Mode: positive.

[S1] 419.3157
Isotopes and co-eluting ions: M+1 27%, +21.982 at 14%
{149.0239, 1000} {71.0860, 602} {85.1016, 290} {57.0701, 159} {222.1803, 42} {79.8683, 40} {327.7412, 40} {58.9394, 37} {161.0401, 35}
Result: Level 4: C26H42O4 | [M+H]+. Retention time: 6.0 min. Energy setting: 35.
Peak formulas, by exact mass: 57.0701 C4H9+ | 71.0860 C5H11+ | 85.1016 C6H13+ | 149.0239 C8H5O3+

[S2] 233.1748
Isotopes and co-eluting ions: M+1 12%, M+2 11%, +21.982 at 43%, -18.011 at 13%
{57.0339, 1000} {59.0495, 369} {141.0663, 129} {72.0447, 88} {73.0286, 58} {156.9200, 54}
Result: Ion formula C12H25O4+; adduct and structure open. Retention time: 6.0 min. Energy setting: 35.
Peak formulas, by exact mass: 57.0339 C3H5O+ | 59.0495 C3H7O+ | 73.0286 C3H5O2+
Ranked candidates: C=CCOCC(C)OCC(C)OCC(C)O as [M+H]+: 5% | Tetrapropylene glycol, CC(O)COC(C)COC(C)COC(C)CO as [M+H-H2O]+: 5% | something else: 90%

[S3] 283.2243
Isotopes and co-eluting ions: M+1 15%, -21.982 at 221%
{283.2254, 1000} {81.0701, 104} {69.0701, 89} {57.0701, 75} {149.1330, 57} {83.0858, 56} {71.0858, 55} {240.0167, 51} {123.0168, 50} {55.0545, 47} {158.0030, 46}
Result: Ion C15H32NaO3+, likely [M+Na]+ of C15H32O3; structure open. Class: Organooxygen compounds. Another ion of the same compound would help confirm this. Retention time: 6.0 min. Energy setting: 35.
Peak formulas, by exact mass: 55.0545 C4H7+ | 57.0701 C4H9+ | 69.0701 C5H9+ | 71.0858 C5H11+ | 81.0701 C6H9+ | 83.0858 C6H11+ | 149.1330 C11H17+ | 283.2254 C15H32NaO3+ precursor

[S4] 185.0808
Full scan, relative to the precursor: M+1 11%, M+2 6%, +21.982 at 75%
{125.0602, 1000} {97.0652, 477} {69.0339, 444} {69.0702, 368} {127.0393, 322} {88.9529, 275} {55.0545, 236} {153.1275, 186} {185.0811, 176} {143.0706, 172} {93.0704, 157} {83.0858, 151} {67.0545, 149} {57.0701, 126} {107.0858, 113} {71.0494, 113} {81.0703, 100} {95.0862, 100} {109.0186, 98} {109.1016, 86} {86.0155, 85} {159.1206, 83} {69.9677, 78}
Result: Ion formula C9H13O4+; adduct and structure open. Retention time: 6.0 min. Energy setting: 35.
Peak formulas, by exact mass: 55.0545 C4H7+ | 57.0701 C4H9+ | 67.0545 C5H7+ | 69.0339 C4H5O+ | 69.0702 C5H9+ | 71.0494 C4H7O+ | 81.0703 C6H9+ | 83.0858 C6H11+ | 93.0704 C7H9+ | 95.0862 C7H11+ | 97.0652 C6H9O+ | 107.0858 C8H11+ | 125.0602 C7H9O2+ | 127.0393 C6H7O3+ | 143.0706 C7H11O3+ | 185.0811 C9H13O4+ precursor

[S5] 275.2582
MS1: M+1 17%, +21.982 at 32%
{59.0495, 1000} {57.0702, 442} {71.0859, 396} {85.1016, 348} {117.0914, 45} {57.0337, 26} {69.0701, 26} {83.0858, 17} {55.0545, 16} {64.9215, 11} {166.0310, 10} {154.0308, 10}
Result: Ion C16H35O3+, likely [M+H]+ of C16H34O3; structure open. Retention time: 6.0 min. Energy setting: 35.
Peak formulas, by exact mass: 57.0702 C4H9+ | 59.0495 C3H7O+ | 71.0859 C5H11+ | 85.1016 C6H13+ | 117.0914 C6H13O2+
Ranked candidates for C16H34O3 [M+H]+: 1-(1-decoxypropan-2-yloxy)propan-2-ol, CCCCCCCCCCOCC(C)OCC(C)O: 11% | CC(C)CCCC(C)CCOCC(C)OCC(C)O (in silico): 8% | something else: 81%

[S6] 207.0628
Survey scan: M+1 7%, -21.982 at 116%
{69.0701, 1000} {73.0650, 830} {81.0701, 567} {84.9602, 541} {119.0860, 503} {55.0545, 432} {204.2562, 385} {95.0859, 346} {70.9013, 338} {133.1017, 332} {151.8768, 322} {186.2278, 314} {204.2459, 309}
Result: Ion formula C9H12NaO4+; adduct and structure open. Another ion of the same compound would help confirm this. Retention time: 6.0 min. Energy setting: 35.
Peak formulas, by exact mass: 55.0545 C4H7+ | 69.0701 C5H9+ | 73.0650 C4H9O+ | 81.0701 C6H9+ | 95.0859 C7H11+

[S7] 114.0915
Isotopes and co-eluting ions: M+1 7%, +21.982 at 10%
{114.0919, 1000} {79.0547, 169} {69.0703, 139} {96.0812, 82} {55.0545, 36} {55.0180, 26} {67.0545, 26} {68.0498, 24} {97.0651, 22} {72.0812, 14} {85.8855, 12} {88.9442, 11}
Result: Ion formula C6H12NO+; adduct and structure open. Retention time: 6.0 min. Energy setting: 35.
Peak formulas, by exact mass: 55.0180 C3H3O+ | 55.0545 C4H7+ | 67.0545 C5H7+ | 68.0498 C4H6N+ | 69.0703 C5H9+ | 72.0812 C4H10N+ | 79.0547 C6H7+ | 96.0812 C6H10N+ | 97.0651 C6H9O+ | 114.0919 C6H12NO+ precursor

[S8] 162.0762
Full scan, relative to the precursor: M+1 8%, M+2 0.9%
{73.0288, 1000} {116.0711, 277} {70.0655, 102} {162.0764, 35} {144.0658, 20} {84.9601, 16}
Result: Ion formula C6H12NO4+; adduct and structure open. Retention time: 6.1 min. Energy setting: 35.
Peak formulas, by exact mass: 70.0655 C4H8N+ | 73.0288 C3H5O2+ | 116.0711 C5H10NO2+ | 162.0764 C6H12NO4+ precursor

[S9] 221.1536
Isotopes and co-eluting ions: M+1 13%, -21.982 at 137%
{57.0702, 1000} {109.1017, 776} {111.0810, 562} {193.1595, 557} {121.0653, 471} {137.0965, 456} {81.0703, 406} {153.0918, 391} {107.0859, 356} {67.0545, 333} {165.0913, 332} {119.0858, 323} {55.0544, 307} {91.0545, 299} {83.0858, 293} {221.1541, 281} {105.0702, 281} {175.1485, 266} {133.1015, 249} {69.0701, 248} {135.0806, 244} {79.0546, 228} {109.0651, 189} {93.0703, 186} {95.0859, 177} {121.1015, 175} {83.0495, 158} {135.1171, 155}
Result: Ion formula C14H21O2+; adduct and structure open. Retention time: 6.1 min. Energy setting: 35.
Peak formulas, by exact mass: 55.0544 C4H7+ | 57.0702 C4H9+ | 67.0545 C5H7+ | 69.0701 C5H9+ | 79.0546 C6H7+ | 81.0703 C6H9+ | 83.0495 C5H7O+ | 83.0858 C6H11+ | 91.0545 C7H7+ | 93.0703 C7H9+ | 95.0859 C7H11+ | 105.0702 C8H9+ | 107.0859 C8H11+ | 109.0651 C7H9O+ | 109.1017 C8H13+ | 111.0810 C7H11O+ | 119.0858 C9H11+ | 121.0653 C8H9O+ | 121.1015 C9H13+ | 133.1015 C10H13+ | 135.0806 C9H11O+ | 135.1171 C10H15+ | 137.0965 C9H13O+ | 153.0918 C9H13O2+ | 165.0913 C10H13O2+ | 175.1485 C13H19+ | 193.1595 C13H21O+ | 221.1541 C14H21O2+ precursor

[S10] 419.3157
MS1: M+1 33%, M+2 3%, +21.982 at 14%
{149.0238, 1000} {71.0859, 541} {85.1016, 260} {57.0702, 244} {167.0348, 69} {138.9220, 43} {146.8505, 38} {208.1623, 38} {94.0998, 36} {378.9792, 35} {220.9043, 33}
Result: Ion C26H43O4+; neutral C26H42O4, RDBE 6; structure open. Retention time: 6.1 min. Energy setting: 35.
Peak formulas, by exact mass: 57.0702 C4H9+ | 71.0859 C5H11+ | 85.1016 C6H13+ | 149.0238 C8H5O3+ | 167.0348 C8H7O4+

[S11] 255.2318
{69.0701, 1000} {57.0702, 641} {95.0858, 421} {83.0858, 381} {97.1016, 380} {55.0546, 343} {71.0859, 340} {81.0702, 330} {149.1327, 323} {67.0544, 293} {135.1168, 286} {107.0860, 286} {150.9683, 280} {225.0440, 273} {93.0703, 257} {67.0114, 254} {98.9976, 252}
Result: Ion formula C16H31O2+; adduct and structure open. Retention time: 6.1 min. Energy setting: 35.
Peak formulas, by exact mass: 55.0546 C4H7+ | 57.0702 C4H9+ | 67.0544 C5H7+ | 69.0701 C5H9+ | 71.0859 C5H11+ | 81.0702 C6H9+ | 83.0858 C6H11+ | 93.0703 C7H9+ | 95.0858 C7H11+ | 97.1016 C7H13+ | 107.0860 C8H11+ | 135.1168 C10H15+

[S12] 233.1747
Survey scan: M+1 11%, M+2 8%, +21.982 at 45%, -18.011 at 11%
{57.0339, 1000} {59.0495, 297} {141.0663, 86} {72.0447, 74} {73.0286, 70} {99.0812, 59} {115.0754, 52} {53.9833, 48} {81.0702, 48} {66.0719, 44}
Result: Ion formula C12H25O4+; adduct and structure open. Retention time: 6.1 min. Energy setting: 35.
Peak formulas, by exact mass: 57.0339 C3H5O+ | 59.0495 C3H7O+ | 73.0286 C3H5O2+ | 81.0702 C6H9+ | 99.0812 C6H11O+ | 115.0754 C6H11O2+
Ranked candidates: C=CCOCC(C)OCC(C)OCC(C)O as [M+H]+: 5% | Tetrapropylene glycol, CC(O)COC(C)COC(C)COC(C)CO as [M+H-H2O]+: 5% | something else: 90%

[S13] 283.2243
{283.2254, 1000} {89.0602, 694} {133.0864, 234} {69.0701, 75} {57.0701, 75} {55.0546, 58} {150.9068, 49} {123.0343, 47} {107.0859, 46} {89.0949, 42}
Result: Ion C15H32NaO3+, likely [M+Na]+ of C15H32O3; structure open. Class: Organooxygen compounds. Another ion of the same compound would help confirm this. Retention time: 6.1 min. Energy setting: 35.
Peak formulas, by exact mass: 55.0546 C4H7+ | 57.0701 C4H9+ | 69.0701 C5H9+ | 107.0859 C8H11+ | 283.2254 C15H32NaO3+ precursor

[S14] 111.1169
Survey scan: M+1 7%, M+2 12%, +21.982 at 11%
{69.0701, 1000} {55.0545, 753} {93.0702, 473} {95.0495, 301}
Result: Ion formula C8H15+; adduct and structure open. Retention time: 6.1 min. Energy setting: 35.
Peak formulas, by exact mass: 55.0545 C4H7+ | 69.0701 C5H9+

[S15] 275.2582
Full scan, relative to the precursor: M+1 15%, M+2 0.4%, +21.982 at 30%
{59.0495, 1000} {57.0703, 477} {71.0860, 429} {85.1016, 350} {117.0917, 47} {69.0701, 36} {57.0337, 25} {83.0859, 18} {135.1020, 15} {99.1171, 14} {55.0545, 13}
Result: Ion C16H35O3+, likely [M+H]+ of C16H34O3; structure open. Retention time: 6.1 min. Energy setting: 35.
Peak formulas, by exact mass: 57.0703 C4H9+ | 59.0495 C3H7O+ | 71.0860 C5H11+ | 85.1016 C6H13+ | 117.0917 C6H13O2+
Ranked candidates for C16H34O3 [M+H]+: 1-(1-decoxypropan-2-yloxy)propan-2-ol, CCCCCCCCCCOCC(C)OCC(C)O: 11% | CC(C)CCCC(C)CCOCC(C)OCC(C)O (in silico): 8% | something else: 81%

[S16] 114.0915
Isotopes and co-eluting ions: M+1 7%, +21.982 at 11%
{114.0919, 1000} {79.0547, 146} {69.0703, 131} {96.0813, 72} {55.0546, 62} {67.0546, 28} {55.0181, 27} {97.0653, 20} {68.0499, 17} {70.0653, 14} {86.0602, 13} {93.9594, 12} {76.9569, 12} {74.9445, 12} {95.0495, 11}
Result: Ion formula C6H12NO+; adduct and structure open. Retention time: 6.1 min. Energy setting: 35.
Peak formulas, by exact mass: 55.0181 C3H3O+ | 55.0546 C4H7+ | 67.0546 C5H7+ | 68.0499 C4H6N+ | 69.0703 C5H9+ | 70.0653 C4H8N+ | 79.0547 C6H7+ | 86.0602 C4H8NO+ | 96.0813 C6H10N+ | 97.0653 C6H9O+ | 114.0919 C6H12NO+ precursor

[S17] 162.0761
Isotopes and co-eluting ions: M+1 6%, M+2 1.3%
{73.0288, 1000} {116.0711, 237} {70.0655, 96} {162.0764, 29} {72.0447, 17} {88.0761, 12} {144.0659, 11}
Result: Ion formula C6H12NO4+; adduct and structure open. Retention time: 6.1 min. Energy setting: 35.
Peak formulas, by exact mass: 70.0655 C4H8N+ | 73.0288 C3H5O2+ | 116.0711 C5H10NO2+ | 162.0764 C6H12NO4+ precursor

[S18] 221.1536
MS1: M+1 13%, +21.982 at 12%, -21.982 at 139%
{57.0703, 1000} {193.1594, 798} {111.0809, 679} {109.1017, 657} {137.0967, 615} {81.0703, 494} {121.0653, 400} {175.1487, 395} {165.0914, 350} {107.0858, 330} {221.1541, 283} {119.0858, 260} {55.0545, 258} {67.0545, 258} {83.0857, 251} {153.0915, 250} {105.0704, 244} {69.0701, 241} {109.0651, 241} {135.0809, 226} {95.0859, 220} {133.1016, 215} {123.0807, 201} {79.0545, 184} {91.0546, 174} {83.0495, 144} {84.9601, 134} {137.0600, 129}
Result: Ion formula C14H21O2+; adduct and structure open. Retention time: 6.1 min. Energy setting: 35.
Peak formulas, by exact mass: 55.0545 C4H7+ | 57.0703 C4H9+ | 67.0545 C5H7+ | 69.0701 C5H9+ | 79.0545 C6H7+ | 81.0703 C6H9+ | 83.0495 C5H7O+ | 83.0857 C6H11+ | 91.0546 C7H7+ | 95.0859 C7H11+ | 105.0704 C8H9+ | 107.0858 C8H11+ | 109.0651 C7H9O+ | 109.1017 C8H13+ | 111.0809 C7H11O+ | 119.0858 C9H11+ | 121.0653 C8H9O+ | 123.0807 C8H11O+ | 133.1016 C10H13+ | 135.0809 C9H11O+ | 137.0600 C8H9O2+ | 137.0967 C9H13O+ | 153.0915 C9H13O2+ | 165.0914 C10H13O2+ | 175.1487 C13H19+ | 193.1594 C13H21O+ | 221.1541 C14H21O2+ precursor

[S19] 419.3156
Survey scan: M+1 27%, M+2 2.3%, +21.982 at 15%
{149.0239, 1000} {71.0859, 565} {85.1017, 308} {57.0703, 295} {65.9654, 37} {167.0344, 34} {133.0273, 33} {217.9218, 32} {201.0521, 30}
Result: Best formula C26H42O4 as [M+H]+; not identified further. Retention time: 6.1 min. Energy setting: 35.
Peak formulas, by exact mass: 57.0703 C4H9+ | 71.0859 C5H11+ | 85.1017 C6H13+ | 149.0239 C8H5O3+

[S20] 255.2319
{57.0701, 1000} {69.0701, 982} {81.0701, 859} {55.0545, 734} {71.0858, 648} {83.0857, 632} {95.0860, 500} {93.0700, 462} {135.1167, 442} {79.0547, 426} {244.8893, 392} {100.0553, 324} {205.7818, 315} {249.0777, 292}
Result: Ion formula C16H31O2+; adduct and structure open. Class: Fatty Acyls. Retention time: 6.2 min. Energy setting: 35.
Peak formulas, by exact mass: 55.0545 C4H7+ | 57.0701 C4H9+ | 69.0701 C5H9+ | 71.0858 C5H11+ | 79.0547 C6H7+ | 81.0701 C6H9+ | 83.0857 C6H11+ | 93.0700 C7H9+ | 95.0860 C7H11+ | 135.1167 C10H15+

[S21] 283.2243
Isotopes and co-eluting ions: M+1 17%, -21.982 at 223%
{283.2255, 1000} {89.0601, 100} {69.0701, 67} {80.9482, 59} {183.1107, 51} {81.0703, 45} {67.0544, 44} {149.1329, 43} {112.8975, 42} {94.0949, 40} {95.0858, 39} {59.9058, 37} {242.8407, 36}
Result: Ion C15H32NaO3+, likely [M+Na]+ of C15H32O3; structure open. Class: Organooxygen compounds. Another ion of the same compound would help confirm this. Retention time: 6.2 min. Energy setting: 35.
Peak formulas, by exact mass: 67.0544 C5H7+ | 69.0701 C5H9+ | 81.0703 C6H9+ | 95.0858 C7H11+ | 149.1329 C11H17+ | 283.2255 C15H32NaO3+ precursor

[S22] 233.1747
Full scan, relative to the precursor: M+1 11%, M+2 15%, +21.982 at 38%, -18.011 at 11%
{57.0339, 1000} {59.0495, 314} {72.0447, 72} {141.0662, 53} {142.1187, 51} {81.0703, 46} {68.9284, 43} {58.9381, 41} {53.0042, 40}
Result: Ion formula C12H25O4+; adduct and structure open. Retention time: 6.2 min. Energy setting: 35.
Peak formulas, by exact mass: 57.0339 C3H5O+ | 59.0495 C3H7O+ | 81.0703 C6H9+
Ranked candidates: C=CCOCC(C)OCC(C)OCC(C)O as [M+H]+: 5% | Tetrapropylene glycol, CC(O)COC(C)COC(C)COC(C)CO as [M+H-H2O]+: 5% | something else: 90%

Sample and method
Organism: Vibrio cholerae
Instrument: Thermo Fusion Orbitrap
Study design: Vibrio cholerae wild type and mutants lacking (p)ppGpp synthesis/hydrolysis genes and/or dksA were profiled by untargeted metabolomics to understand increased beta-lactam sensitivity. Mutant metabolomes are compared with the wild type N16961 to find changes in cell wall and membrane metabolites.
Method: rp pos
Material: bacterial cells
Strain: N16961 background
Sample: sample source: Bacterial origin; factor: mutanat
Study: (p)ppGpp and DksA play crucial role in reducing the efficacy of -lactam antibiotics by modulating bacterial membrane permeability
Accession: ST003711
